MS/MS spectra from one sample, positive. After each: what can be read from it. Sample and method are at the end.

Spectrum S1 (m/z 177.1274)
79.0543|2 = C6H7+ loss of C6H10O
91.0544|7 = C7H7+ loss of C5H10O
93.0699|13 = C7H9+ loss of C5H8O
105.0700|9 = C8H9+ loss of C4H8O
107.0856|9 = C8H11+ loss of C4H6O
117.0699|7 = C9H9+ loss of C3H8O
119.0858|4 = C9H11+ loss of C3H6O
121.0648|40 = C8H9O+ loss of C4H8
121.1012|8 = C9H13+ loss of C3H4O
131.0854|15 = C10H11+ loss of C2H6O
133.1011|4 = C10H13+ loss of C2H4O
135.0803|6 = C9H11O+ loss of C3H6
135.1167|13 = C10H15+ loss of C2H2O
144.0929|1
145.0647|1
149.0238|1
149.0598|1
149.0960|8 = C10H13O+ loss of C2H4
149.1326|3 = C11H17+ loss of CO
159.0804|36
159.1167|11 = C12H15+ loss of H2O
177.1273|100 = C12H17O+ (precursor)
Assignment: The ion is C12H17O+. (p = 1.00). Observed at 490 s.

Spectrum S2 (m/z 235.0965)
93.0697|12 = C7H9+
95.0856|16 = C7H11+
105.0700|15 = C8H9+
107.0856|16 = C8H11+
109.0646|11 = C7H9O+
109.1010|13
119.0855|33 = C9H11+
121.1008|14 = C9H13+
133.1011|29 = C10H13+
147.1163|20 = C11H15+ loss of C2O4
161.0964|18 = C11H13O+ loss of C2H2O3
161.1325|18
165.0909|15 = C10H13O2+ loss of C3H2O2
175.1118|21
175.1479|18
177.0903|17 = C11H13O2+ loss of C2H2O2
179.1068|23 = C11H15O2+ loss of C2O2
189.0913|14 = C12H13O2+ loss of CH2O2
189.1634|34
207.1015|100 = C12H15O3+ loss of CO
217.1585|13
235.0954|25 = C13H15O4+ (precursor)
Assignment: The ion is C13H15O4+. (p = 1.00). Observed at 616 s.

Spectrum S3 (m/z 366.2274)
81.0700|14 = C6H9+
199.1481|15 = C15H19+
243.1740|20 = C17H23O+
247.1322|15 = C15H19O3+
253.1590|16 = C18H21O+
257.1531|17 = C17H21O2+
271.1346|22
271.1676|22
285.1841|23 = C19H25O2+ loss of CH7NO3
289.1797|33 = C18H25O3+ loss of C2H7NO2
299.1254|15
299.1643|17 = C19H23O3+ loss of CH9NO2
303.1584|23 = C18H23O4+ loss of C2H9NO
303.1952|58 = C19H27O3+ loss of CH5NO2
313.1790|19 = C20H25O3+ loss of 2 H2O + NH3
317.1379|22
317.1745|15 = C19H25O4+ loss of CH7NO
331.1526|20
331.1901|54 = C20H27O4+ loss of H2O + NH3
343.1120|19
349.1634|38
349.2013|100 = C20H29O5+ loss of NH3
Assignment: Likely formula C20H28O5 ([M+NH4]+, ion C20H32NO5+). (p = 0.96). Observed at 518 s.

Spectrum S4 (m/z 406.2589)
81.0701|45 = C6H9+
93.0697|40 = C7H9+
95.0855|84 = C7H11+
105.0699|34 = C8H9+
107.0856|55 = C8H11+
109.1012|85 = C8H13+
118.0498|52 = C4H8NO3+
119.0856|51 = C9H11+
121.1012|61 = C9H13+
133.1008|61 = C10H13+
135.1167|42 = C10H15+
145.1012|36 = C11H13+
147.1170|40 = C11H15+
159.1168|34 = C12H15+
175.1483|44 = C13H19+
246.2219|38 = C17H28N+
306.2423|38 = C19H32NO2+
346.2368|36 = C21H32NO3+ loss of C2H4O2
357.2071|25 = C22H29O4+ loss of CH7NO
371.2214|36 = C23H31O4+ loss of H2O + NH3
388.2503|38
406.2595|100 = C23H36NO5+ (precursor)
Assignment: The ion is C23H36NO5+. (p = 1.00). Observed at 612 s.

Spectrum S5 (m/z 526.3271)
81.0700|4 = C6H9+
93.0698|3 = C7H9+
98.0965|4 = C6H12N+
105.0701|4 = C8H9+
107.0856|5 = C8H11+
109.0646|5 = C7H9O+
109.1011|4 = C8H13+
119.0853|4 = C9H11+
121.1011|5 = C9H13+
131.0851|4 = C10H11+
133.1013|4 = C10H13+
135.0798|4 = C9H11O+
147.1167|4 = C11H15+
159.1174|3 = C12H15+
171.1165|4 = C13H15+
177.0910|4 = C11H13O2+
224.1390|3 = C11H18N3O2+
382.2486|12 = C23H32N3O2+
442.2697|19 = C25H36N3O4+ loss of C5H8O
466.3067|5 = C28H40N3O3+ loss of C2H4O2
508.3632|5
526.3271|100 = C30H44N3O5+ (precursor)
Assignment: The ion is C30H44N3O5+. (p = 0.95). Observed at 566 s.

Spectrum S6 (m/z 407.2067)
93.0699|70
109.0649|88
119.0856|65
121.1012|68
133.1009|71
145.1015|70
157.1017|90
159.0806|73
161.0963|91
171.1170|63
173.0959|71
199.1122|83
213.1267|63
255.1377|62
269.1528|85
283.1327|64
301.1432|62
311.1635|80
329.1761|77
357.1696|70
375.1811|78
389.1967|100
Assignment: Unknown. Observed at 465 s.

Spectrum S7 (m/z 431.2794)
81.0701|93 = C6H9+
93.0701|80 = C7H9+
95.0855|83 = C7H11+
105.0700|88 = C8H9+
107.0854|78 = C8H11+
119.0855|100 = C9H11+
131.0856|76 = C10H11+
133.1011|78 = C10H13+
143.0858|62 = C11H11+
145.1016|97 = C11H13+
157.1012|89 = C12H13+
159.1166|67 = C12H15+
169.1014|77 = C13H13+
171.1168|77 = C13H15+
183.1165|70 = C14H15+
185.1327|63 = C14H17+
195.1170|81 = C15H15+
197.1328|65 = C15H17+
209.1327|72 = C16H17+
223.1485|93 = C17H19+
293.2254|96 = C22H29+
335.2355|74 = C24H31O+ loss of C2H8O4
Assignment: Likely formula C26H38O5 ([M+H]+, ion C26H39O5+). (p = 0.83). Observed at 608 s.

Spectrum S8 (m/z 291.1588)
105.0700|22 = C8H9+
119.0855|24 = C9H11+
121.1013|25 = C9H13+
143.0858|27 = C11H11+
145.1013|29 = C11H13+
157.1013|37 = C12H13+
159.1170|28 = C12H15+
171.1168|48 = C13H15+
173.1323|26 = C13H17+
185.0963|22 = C13H13O+
185.1320|27 = C14H17+
189.1270|30 = C13H17O+
199.1117|30 = C14H15O+ loss of C3H8O3
213.1273|32 = C15H17O+ loss of C2H6O3
217.1226|32 = C14H17O2+ loss of C3H6O2
231.1008|24
231.1373|50 = C15H19O2+ loss of C2H4O2
245.1534|41 = C16H21O2+ loss of CH2O2
259.1322|30
273.1485|57 = C17H21O3+ loss of H2O
273.1847|34
291.1588|100 = C17H23O4+ (precursor)
Assignment: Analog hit: artemisinin | CC1CCC2C(C)C(=O)OC3OC4(C)CCC1C32OO4 | [M+H-H2O]+ | delta +26.0157 | +C2H2. That gives C17H23O4+. The formula is firmer than the structure. Observed at 511 s.

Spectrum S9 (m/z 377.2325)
93.0700|66 = C7H9+
95.0855|78 = C7H11+
105.0702|54 = C8H9+
107.0854|85 = C8H11+
109.1014|62 = C8H13+
119.0855|69 = C9H11+
121.1013|70 = C9H13+
123.0801|54 = C8H11O+
133.1013|74 = C10H13+
145.1008|53 = C11H13+
159.1168|58 = C12H15+
161.0965|57 = C11H13O+
171.1165|55 = C13H15+
175.1116|70 = C12H15O+
257.1541|56 = C17H21O2+
299.1633|84 = C19H23O3+ loss of C3H10O2
299.1995|56 = C20H27O2+ loss of C2H6O3
327.1959|60 = C21H27O3+ loss of CH6O2
345.1708|58
345.2045|55 = C21H29O4+ loss of CH4O
359.2238|74
377.2320|100 = C22H33O5+ (precursor)
Assignment: The ion is C22H33O5+. (p = 1.00). Observed at 582 s.

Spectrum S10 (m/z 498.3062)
81.0701|21 = C6H9+
95.0855|19 = C7H11+
105.0701|20 = C8H9+
107.0854|27 = C8H11+
109.0647|32 = C7H9O+
109.1009|29 = C8H13+
119.0856|25 = C9H11+
121.1011|23 = C9H13+
123.0804|24 = C8H11O+
135.0806|22 = C9H11O+
159.1167|20 = C12H15+
173.0965|19 = C12H13O+
177.0912|22 = C11H13O2+
201.1277|19 = C14H17O+
385.2375|19 = C24H33O4+
395.2203|27 = C25H31O4+
403.2469|19 = C24H35O5+ loss of C2H9NO3
413.2309|31 = C25H33O5+ loss of CH11NO3
427.2456|60
445.2585|100 = C26H37O6+ loss of 2 H2O + NH3
463.2705|74 = C26H39O7+ loss of H2O + NH3
481.2792|19 = C26H41O8+ loss of NH3
Assignment: Likely formula C26H40O8 ([M+NH4]+, ion C26H44NO8+). (p = 0.97). Observed at 580 s.

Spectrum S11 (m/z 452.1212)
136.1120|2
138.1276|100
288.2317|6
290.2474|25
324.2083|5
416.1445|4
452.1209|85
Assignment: No annotation. Observed at 509 s.

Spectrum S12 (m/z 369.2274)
93.0699|22 = C7H9+
95.0856|23 = C7H11+
107.0856|29 = C8H11+
133.1012|21 = C10H13+
135.0803|22 = C9H11O+
145.1010|19 = C11H13+
149.0957|23 = C10H13O+
157.1007|21 = C12H13+
161.0962|22 = C11H13O+
167.1068|27 = C10H15O2+
209.1322|22
223.1493|21
227.1432|35
241.1589|35 = C17H21O+
245.1529|21
251.1435|28 = C18H19O+
259.1696|40 = C17H23O2+
262.1881|41
269.1530|91 = C18H21O2+
287.1636|63 = C18H23O3+ loss of C2H10O3
301.1786|24 = C19H25O3+ loss of CH8O3
319.1901|100 = C19H27O4+ loss of CH6O2
Assignment: Likely formula C20H32O6 ([M+H]+, ion C20H33O6+). (p = 0.93). Observed at 579 s.

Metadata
Source given for the study: environmental samples
MS platform: Q Exactive
Preparation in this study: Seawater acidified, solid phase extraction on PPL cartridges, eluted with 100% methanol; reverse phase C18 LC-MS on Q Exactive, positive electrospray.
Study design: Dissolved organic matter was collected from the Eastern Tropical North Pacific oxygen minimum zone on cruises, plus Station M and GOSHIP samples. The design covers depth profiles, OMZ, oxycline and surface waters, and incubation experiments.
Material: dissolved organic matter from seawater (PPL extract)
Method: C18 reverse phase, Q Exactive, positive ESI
Extract: solid phase extraction (PPL), methanol
Title: Lab ETNP 2017 and 2018
Tags: DOM, marine metabolomes
